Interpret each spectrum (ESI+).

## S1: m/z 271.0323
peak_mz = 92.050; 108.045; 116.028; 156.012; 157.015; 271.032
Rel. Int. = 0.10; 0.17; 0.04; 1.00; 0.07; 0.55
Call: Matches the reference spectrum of sulfamethizole. Formula C9H10N4O2S2, ion [M+H]+, structure Cc1nnc(NS(=O)(=O)c2ccc(N)cc2)s1. Compound class: Benzenoids > Benzene and substituted derivatives. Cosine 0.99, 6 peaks. RT 132 s.
Assigned peaks: 92.050 C6H6N+; 108.045 C6H6NO+; 116.028 C3H6N3S+; 156.012 C6H6NO2S+; 271.032 C9H11N4O2S2+ (precursor)

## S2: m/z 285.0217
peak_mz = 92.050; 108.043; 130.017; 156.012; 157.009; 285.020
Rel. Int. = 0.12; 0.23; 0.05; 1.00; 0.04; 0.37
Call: [M+H]+ of C10H9ClN4O2S. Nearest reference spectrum Sulfachloropyridazine, Nc1ccc(S(=O)(=O)Nc2ccc(Cl)nn2)cc1; the fit is partial, so an isomer is as likely. Belongs to Benzene and substituted derivatives. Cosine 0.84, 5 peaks. RT 151 s.
Assigned peaks: 92.050 C6H6N+; 130.017 C4H5ClN3+; 156.012 C6H6NO2S+; 285.020 C10H10ClN4O2S+ (precursor)

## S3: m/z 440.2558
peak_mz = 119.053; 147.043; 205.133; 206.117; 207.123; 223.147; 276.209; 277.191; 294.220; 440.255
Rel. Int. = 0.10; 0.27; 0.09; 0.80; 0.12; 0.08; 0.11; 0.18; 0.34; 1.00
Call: Ion C25H34N3O4+, likely [M+H]+ of C25H33N3O4; structure open. Class: Cinnamic acids and derivatives. Confidence 0.91. RT 152 s.
Assigned peaks: 205.133 C12H17N2O+; 223.147 C12H19N2O2+; 276.209 C16H26N3O+; 277.191 C16H25N2O2+; 294.220 C16H28N3O2+; 440.255 C25H34N3O4+ (precursor)
Possible structures for C25H33N3O4 [M+H]+ (probability): 0.13 NCCCCN(CCCNC(=O)CCc1ccc(O)cc1)C(=O)C=Cc1ccc(O)cc1 (in silico); 0.09 O=C(C=Cc1ccc(O)cc1)NCCCCNCCCNC(=O)CCc1ccc(O)cc1 (in silico); 0.78 none of these

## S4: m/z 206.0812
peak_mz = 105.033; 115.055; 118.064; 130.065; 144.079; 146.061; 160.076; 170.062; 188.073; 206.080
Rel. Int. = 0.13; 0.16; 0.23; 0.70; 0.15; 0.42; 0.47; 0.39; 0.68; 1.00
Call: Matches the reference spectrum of Indolelactic acid. Formula C11H11NO3, ion [M+H]+, structure O=C(O)C(O)Cc1c[nH]c2ccccc12. Belongs to Organoheterocyclic compounds > Indoles and derivatives. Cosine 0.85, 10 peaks. RT 154 s.
Assigned peaks: 115.055 C9H7+ loss of C2H5NO3; 130.065 C9H8N+ indolylmethyl (quinolinium); 146.061 C9H8NO+ loss of C2H4O2; 160.076 C10H10NO+ loss of CH2O2; 170.062 C11H8NO+ loss of 2 H2O; 188.073 C11H10NO2+ loss of H2O

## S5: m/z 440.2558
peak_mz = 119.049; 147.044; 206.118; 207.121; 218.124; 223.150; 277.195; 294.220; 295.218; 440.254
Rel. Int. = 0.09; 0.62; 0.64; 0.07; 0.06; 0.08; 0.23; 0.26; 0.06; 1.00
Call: Ion C25H34N3O4+, likely [M+H]+ of C25H33N3O4; structure open. Class: Cinnamic acids and derivatives. Confidence 0.96. RT 158 s.
Assigned peaks: 206.118 C12H16NO2+; 223.150 C17H19+; 294.220 C16H28N3O2+; 295.218 C20H27N2+; 440.254 C25H34N3O4+ (precursor)
Possible structures for C25H33N3O4 [M+H]+ (probability): 0.13 NCCCCN(CCCNC(=O)CCc1ccc(O)cc1)C(=O)C=Cc1ccc(O)cc1 (in silico); 0.09 O=C(C=Cc1ccc(O)cc1)NCCCCNCCCNC(=O)CCc1ccc(O)cc1 (in silico); 0.78 none of these

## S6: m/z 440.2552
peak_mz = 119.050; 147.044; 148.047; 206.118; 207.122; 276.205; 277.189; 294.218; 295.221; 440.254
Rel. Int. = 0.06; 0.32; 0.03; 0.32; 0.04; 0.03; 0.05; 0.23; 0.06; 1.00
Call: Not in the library, but it fragments like Dicoumaroyl Spermidine (O=C(C=Cc1ccc(O)cc1)NCCCCNCCCNC(=O)C=Cc1ccc(O)cc1) offset by +2.0157 = +H2. That gives C25H33N3O4 ([M+H]+). Reads as two more hydrogens (a reduced form). The formula is firmer than the structure. RT 159 s.
Assigned peaks: 119.050 C8H7O+; 147.044 C9H7O2+; 206.118 C12H16NO2+; 294.218 C16H28N3O2+; 440.254 C25H34N3O4+ (precursor)

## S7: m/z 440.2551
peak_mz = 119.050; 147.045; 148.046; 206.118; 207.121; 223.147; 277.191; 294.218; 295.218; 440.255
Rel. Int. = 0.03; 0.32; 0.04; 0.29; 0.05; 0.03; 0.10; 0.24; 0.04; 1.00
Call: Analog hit: Dicoumaroyl Spermidine | O=C(C=Cc1ccc(O)cc1)NCCCCNCCCNC(=O)C=Cc1ccc(O)cc1 | [M+H]+ | delta +2.0157 | +H2. Formula C25H33N3O4, [M+H]+. Probably two more hydrogens (a reduced form); the site is not known. Treat the relationship as a lead only. RT 160 s.
Assigned peaks: 119.050 C8H7O+; 147.045 C9H7O2+; 206.118 C12H16NO2+; 223.147 C12H19N2O2+; 277.191 C16H25N2O2+; 294.218 C16H28N3O2+; 440.255 C25H34N3O4+ (precursor)

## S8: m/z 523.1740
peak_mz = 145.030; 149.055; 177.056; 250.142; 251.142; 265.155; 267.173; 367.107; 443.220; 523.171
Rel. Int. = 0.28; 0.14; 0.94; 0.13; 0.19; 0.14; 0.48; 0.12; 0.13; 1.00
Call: No confident match or formula. RT 173 s.

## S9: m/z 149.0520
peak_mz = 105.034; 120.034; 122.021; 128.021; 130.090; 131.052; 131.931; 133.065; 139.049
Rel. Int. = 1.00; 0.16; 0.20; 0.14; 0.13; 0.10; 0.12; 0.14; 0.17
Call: Unknown. RT 189 s.

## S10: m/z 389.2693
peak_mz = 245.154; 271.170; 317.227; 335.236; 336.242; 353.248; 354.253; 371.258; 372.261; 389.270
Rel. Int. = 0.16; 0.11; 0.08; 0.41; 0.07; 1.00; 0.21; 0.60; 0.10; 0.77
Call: The ion is C24H37O4+. Class: Steroids and steroid derivatives. Confidence 1.00. RT 254 s.
Assigned peaks: 245.154 C16H21O2+; 271.170 C18H23O2+; 317.227 C24H29+ loss of H8O4; 335.236 C24H31O+ loss of 3 H2O; 353.248 C24H33O2+ loss of 2 H2O; 371.258 C24H35O3+ loss of H2O; 389.270 C24H37O4+ (precursor)

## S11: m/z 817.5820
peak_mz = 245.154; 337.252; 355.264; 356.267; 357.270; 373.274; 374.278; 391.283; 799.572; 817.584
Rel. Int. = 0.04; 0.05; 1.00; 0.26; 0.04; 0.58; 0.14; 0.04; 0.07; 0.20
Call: Best ion formula, uncertain: C48H81O10+. Confidence 0.72. RT 272 s.
Assigned peaks: 245.154 C16H21O2+; 337.252 C24H33O+; 355.264 C24H35O2+; 373.274 C24H37O3+; 391.283 C24H39O4+; 799.572 C48H79O9+ loss of H2O; 817.584 C48H81O10+ (precursor)
Possible structures for C24H40O5 [2M+H]+ (probability): 0.30 cholic acid, CC(CCC(=O)O)C1CCC2C3C(O)CC4CC(O)CCC4(C)C3CC(O)C12C; 0.70 none of these

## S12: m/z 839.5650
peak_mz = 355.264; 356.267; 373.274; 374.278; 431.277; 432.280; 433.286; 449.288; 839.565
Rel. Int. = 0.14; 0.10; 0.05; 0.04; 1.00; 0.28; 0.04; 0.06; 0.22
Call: The ion is C48H80NaO10+. Class: Steroids and steroid derivatives. Confidence 1.00. RT 272 s.

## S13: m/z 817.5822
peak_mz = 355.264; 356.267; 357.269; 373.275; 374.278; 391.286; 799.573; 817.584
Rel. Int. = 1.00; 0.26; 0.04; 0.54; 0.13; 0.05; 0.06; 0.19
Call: Best ion formula, uncertain: C48H81O10+. Confidence 0.72. RT 273 s.
Assigned peaks: 355.264 C24H35O2+; 373.275 C24H37O3+; 391.286 C24H39O4+; 799.573 C48H79O9+ loss of H2O; 817.584 C48H81O10+ (precursor)
Possible structures for C24H40O5 [2M+H]+ (probability): 0.30 cholic acid, CC(CCC(=O)O)C1CCC2C3C(O)CC4CC(O)CCC4(C)C3CC(O)C12C; 0.70 none of these

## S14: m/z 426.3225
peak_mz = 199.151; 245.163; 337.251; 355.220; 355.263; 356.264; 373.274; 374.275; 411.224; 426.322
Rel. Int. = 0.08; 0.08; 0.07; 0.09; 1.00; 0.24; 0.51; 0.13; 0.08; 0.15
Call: The ion is C24H44NO5+. Class: Steroids and steroid derivatives. Confidence 1.00. RT 274 s.
Assigned peaks: 199.151 C15H19+; 355.263 C24H35O2+ loss of H9NO3; 373.274 C24H37O3+ loss of 2 H2O + NH3; 426.322 C24H44NO5+ (precursor)

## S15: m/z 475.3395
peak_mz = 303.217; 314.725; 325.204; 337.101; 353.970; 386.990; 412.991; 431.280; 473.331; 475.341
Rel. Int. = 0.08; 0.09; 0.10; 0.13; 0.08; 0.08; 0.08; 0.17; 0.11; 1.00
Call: No annotation. RT 276 s.

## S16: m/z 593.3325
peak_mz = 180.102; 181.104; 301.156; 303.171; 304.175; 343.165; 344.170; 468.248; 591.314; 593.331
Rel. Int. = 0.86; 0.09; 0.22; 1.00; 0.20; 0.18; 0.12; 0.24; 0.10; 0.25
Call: Ion C33H45N4O6+, likely [M+H]+ of C33H44N4O6; structure open. Class: Tetrapyrroles and derivatives. Confidence 0.99. RT 279 s.
Assigned peaks: 180.102 C10H14NO2+; 344.170 C23H22NO2+; 468.248 C26H34N3O5+; 593.331 C33H45N4O6+ (precursor)
Possible structures for C33H44N4O6 [M+H]+ (probability): 0.47 Urobilinogen, CCC1=C(C)C(Cc2[nH]c(Cc3[nH]c(CC4NC(=O)C(C)=C4CC)c(C)c3CCC(=O)O)c(CCC(=O)O)c2C)NC1=O; 0.14 CCC1=C(C)C(Cc2[nH]c(Cc3[nH]c(CC4NC(=O)C(CC)=C4C)c(C)c3CCC(=O)O)c(CCC(=O)O)c2C)NC1=O; 0.39 none of these

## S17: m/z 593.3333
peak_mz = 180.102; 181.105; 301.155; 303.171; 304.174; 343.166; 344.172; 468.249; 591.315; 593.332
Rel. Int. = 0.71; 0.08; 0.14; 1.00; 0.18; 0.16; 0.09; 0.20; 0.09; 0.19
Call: Ion C33H45N4O6+, likely [M+H]+ of C33H44N4O6; structure open. Class: Tetrapyrroles and derivatives. Confidence 0.99. RT 280 s.
Assigned peaks: 180.102 C10H14NO2+; 468.249 C26H34N3O5+; 593.332 C33H45N4O6+ (precursor)
Possible structures for C33H44N4O6 [M+H]+ (probability): 0.47 Urobilinogen, CCC1=C(C)C(Cc2[nH]c(Cc3[nH]c(CC4NC(=O)C(C)=C4CC)c(C)c3CCC(=O)O)c(CCC(=O)O)c2C)NC1=O; 0.14 CCC1=C(C)C(Cc2[nH]c(Cc3[nH]c(CC4NC(=O)C(CC)=C4C)c(C)c3CCC(=O)O)c(CCC(=O)O)c2C)NC1=O; 0.39 none of these

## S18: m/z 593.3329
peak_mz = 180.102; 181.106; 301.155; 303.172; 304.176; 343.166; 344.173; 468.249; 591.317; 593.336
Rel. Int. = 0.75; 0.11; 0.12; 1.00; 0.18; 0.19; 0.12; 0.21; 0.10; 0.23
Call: Ion C33H45N4O6+, likely [M+H]+ of C33H44N4O6; structure open. Class: Tetrapyrroles and derivatives. Confidence 0.99. RT 282 s.
Assigned peaks: 468.249 C26H34N3O5+; 593.336 C33H45N4O6+ (precursor)
Possible structures for C33H44N4O6 [M+H]+ (probability): 0.47 Urobilinogen, CCC1=C(C)C(Cc2[nH]c(Cc3[nH]c(CC4NC(=O)C(C)=C4CC)c(C)c3CCC(=O)O)c(CCC(=O)O)c2C)NC1=O; 0.14 CCC1=C(C)C(Cc2[nH]c(Cc3[nH]c(CC4NC(=O)C(CC)=C4C)c(C)c3CCC(=O)O)c(CCC(=O)O)c2C)NC1=O; 0.39 none of these

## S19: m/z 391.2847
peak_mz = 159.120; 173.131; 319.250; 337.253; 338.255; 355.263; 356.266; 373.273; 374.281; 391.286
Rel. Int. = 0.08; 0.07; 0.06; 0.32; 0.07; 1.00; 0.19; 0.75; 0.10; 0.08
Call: Formula C24H38O4, ion [M+H]+. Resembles 3a,7k-chenodeoxy-cholic-acid (CC(CCC(=O)O)C1CCC2C3C(=O)CC4CC(O)CCC4(C)C3CCC12C) but not peak for peak; possibly an isomer. (Lipids and lipid-like molecules / Steroids and steroid derivatives). RT 294 s.
Assigned peaks: 159.120 C12H15+; 337.253 C24H33O+ loss of 3 H2O; 355.263 C24H35O2+ loss of 2 H2O; 373.273 C24H37O3+ loss of H2O; 391.286 C24H39O4+ (precursor)

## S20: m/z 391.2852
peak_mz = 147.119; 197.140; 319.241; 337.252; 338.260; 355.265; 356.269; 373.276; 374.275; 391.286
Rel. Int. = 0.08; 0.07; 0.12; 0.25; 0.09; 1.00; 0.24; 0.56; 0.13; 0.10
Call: Tentative: 3a,7k-chenodeoxy-cholic-acid (C24H38O4, [M+H]+), CC(CCC(=O)O)C1CCC2C3C(=O)CC4CC(O)CCC4(C)C3CCC12C, or a close isomer. Class: Lipids and lipid-like molecules > Steroids and steroid derivatives. RT 295 s.
Assigned peaks: 319.241 C24H31+ loss of H8O4; 337.252 C24H33O+ loss of 3 H2O; 355.265 C24H35O2+ loss of 2 H2O; 373.276 C24H37O3+ loss of H2O; 391.286 C24H39O4+ (precursor)

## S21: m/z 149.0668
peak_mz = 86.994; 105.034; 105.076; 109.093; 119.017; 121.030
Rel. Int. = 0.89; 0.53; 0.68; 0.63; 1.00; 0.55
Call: No confident match or formula. RT 299 s.

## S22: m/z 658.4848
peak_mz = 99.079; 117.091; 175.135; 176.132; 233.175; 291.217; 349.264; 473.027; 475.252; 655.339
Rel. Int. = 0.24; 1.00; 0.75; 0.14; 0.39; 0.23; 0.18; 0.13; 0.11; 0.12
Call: Unassigned. RT 309 s.

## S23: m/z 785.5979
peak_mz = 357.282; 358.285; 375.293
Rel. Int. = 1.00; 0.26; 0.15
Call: The ion is C48H81O8+. Class: Steroids and steroid derivatives. Confidence 1.00. RT 312 s.
Assigned peaks: 357.282 C24H37O2+; 375.293 C24H39O3+

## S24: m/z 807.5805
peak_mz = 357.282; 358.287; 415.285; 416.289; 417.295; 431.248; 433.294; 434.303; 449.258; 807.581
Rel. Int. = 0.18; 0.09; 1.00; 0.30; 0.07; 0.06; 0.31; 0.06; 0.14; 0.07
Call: The ion is C48H80NaO8+. Class: Steroids and steroid derivatives. Confidence 1.00. RT 312 s.

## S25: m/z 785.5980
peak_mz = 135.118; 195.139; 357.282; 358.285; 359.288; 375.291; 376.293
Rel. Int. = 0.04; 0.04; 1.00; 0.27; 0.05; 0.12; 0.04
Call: The ion is C48H81O8+. Class: Steroids and steroid derivatives. Confidence 1.00. RT 313 s.
Assigned peaks: 135.118 C10H15+; 195.139 C12H19O2+; 357.282 C24H37O2+; 375.291 C24H39O3+

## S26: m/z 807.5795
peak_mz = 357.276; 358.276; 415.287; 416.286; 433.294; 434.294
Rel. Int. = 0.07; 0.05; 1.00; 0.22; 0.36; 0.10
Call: The ion is C48H80NaO8+. Class: Steroids and steroid derivatives. Confidence 0.97. RT 313 s.
Assigned peaks: 357.276 C22H38NaO2+

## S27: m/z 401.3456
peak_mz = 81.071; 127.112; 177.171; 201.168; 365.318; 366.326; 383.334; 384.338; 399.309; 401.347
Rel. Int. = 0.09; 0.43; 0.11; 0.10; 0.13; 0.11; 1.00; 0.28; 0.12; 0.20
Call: The ion is C27H45O2+. Confidence 0.97. RT 317 s.
Assigned peaks: 81.071 C6H9+; 127.112 C8H15O+; 383.334 C27H43O+ loss of H2O; 401.347 C27H45O2+ (precursor)
Possible structures for C27H44O2 [M+H]+ (probability): 0.11 alfacalcidol, C=C1C(=CC=C2CCCC3(C)C2CCC3C(C)CCCC(C)C)CC(O)CC1O; 0.06 25-epoxycholesterol, CC(CCC1OC1(C)C)C1CCC2C3CC=C4CC(O)CCC4(C)C3CCC12C; 0.06 3beta-hydroxy-5-cholesten-26-al, CC(C=O)CCCC(C)C1CCC2C3CC=C4CC(O)CCC4(C)C3CCC12C; 0.77 none of these

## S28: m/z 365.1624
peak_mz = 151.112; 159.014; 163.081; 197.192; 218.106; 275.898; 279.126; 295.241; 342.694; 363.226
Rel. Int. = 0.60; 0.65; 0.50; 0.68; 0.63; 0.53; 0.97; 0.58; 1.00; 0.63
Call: No annotation. RT 338 s.

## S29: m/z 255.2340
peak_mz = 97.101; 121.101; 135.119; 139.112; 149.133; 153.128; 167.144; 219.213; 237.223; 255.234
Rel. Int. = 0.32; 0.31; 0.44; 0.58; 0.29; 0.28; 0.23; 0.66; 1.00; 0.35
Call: The ion is C16H31O2+. Confidence 1.00. RT 339 s.
Assigned peaks: 97.101 C7H13+; 121.101 C9H13+; 135.119 C10H15+; 139.112 C9H15O+; 153.128 C10H17O+; 167.144 C11H19O+ loss of C5H12O; 219.213 C16H27+ loss of 2 H2O; 237.223 C16H29O+ loss of H2O; 255.234 C16H31O2+ (precursor)

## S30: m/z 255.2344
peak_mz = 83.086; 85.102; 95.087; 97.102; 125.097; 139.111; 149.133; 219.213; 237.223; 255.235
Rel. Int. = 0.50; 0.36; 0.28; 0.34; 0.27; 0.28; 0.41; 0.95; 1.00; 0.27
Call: The ion is C16H31O2+. Confidence 1.00. RT 340 s.
Assigned peaks: 83.086 C6H11+; 85.102 C6H13+; 95.087 C7H11+; 97.102 C7H13+; 125.097 C8H13O+; 139.111 C9H15O+; 219.213 C16H27+ loss of 2 H2O; 237.223 C16H29O+ loss of H2O; 255.235 C16H31O2+ (precursor)

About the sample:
Source: Homo sapiens
Acquired on: impact
Method: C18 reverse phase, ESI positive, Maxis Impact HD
Extract: ethanol-water (9:1)
Clinical group: healthy
Material: feces
Time: day 2
Data set: Malawi Legume Study
MassIVE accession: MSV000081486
